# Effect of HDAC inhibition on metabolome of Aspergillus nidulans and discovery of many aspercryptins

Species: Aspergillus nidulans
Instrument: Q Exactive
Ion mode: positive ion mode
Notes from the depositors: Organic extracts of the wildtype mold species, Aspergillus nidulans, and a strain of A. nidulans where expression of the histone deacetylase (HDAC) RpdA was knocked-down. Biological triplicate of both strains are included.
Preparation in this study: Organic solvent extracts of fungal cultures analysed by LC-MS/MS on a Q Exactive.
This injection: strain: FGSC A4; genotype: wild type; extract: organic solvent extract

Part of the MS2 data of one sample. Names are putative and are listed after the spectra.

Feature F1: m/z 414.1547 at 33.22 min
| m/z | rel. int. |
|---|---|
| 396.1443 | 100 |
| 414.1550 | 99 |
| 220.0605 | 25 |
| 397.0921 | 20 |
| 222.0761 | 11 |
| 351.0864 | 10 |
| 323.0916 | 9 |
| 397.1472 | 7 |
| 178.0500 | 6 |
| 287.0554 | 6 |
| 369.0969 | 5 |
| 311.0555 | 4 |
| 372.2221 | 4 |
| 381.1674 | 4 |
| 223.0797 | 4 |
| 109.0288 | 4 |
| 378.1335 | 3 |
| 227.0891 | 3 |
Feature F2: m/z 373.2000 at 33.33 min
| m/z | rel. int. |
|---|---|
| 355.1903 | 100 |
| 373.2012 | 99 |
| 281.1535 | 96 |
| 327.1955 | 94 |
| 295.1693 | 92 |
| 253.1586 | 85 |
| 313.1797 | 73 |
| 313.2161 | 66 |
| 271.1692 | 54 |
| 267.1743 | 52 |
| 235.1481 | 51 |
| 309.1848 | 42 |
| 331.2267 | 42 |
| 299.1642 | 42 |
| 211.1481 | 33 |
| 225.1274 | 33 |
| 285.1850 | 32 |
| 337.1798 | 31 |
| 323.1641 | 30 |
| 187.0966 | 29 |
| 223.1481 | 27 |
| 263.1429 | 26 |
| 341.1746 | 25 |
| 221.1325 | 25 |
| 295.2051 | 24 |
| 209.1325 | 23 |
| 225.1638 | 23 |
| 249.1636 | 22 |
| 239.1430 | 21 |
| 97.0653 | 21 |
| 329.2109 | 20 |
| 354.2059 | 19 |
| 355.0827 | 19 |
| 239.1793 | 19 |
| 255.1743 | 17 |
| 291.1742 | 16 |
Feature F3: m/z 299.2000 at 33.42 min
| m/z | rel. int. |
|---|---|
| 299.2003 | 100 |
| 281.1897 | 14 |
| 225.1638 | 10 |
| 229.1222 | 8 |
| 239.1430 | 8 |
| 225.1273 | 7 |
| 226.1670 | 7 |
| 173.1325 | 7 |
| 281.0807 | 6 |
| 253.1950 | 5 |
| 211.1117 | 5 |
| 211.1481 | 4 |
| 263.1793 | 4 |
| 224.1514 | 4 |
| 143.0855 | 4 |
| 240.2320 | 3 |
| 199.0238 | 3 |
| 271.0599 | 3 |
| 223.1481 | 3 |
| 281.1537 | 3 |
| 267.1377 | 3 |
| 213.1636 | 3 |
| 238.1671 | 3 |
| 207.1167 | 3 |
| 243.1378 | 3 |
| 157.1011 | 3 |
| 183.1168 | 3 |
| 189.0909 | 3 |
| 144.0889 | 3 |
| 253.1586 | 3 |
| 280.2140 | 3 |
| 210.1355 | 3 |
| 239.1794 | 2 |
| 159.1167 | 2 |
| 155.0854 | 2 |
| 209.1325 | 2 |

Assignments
F1 (414.1547): The ion is C22H24NO7+.
F2 (373.2000): Main product ions: 355.1903 C22H27O4+, 327.1955 C21H27O3+, 295.1693 C20H23O2+, 281.1535 C19H21O2+. The ion is C22H29O5+. (p = 1.00)
F3 (299.2000): Assigned ions: 281.1897 C20H25O+, 225.1638 C17H21+. The ion is C20H27O2+. (p = 0.98)
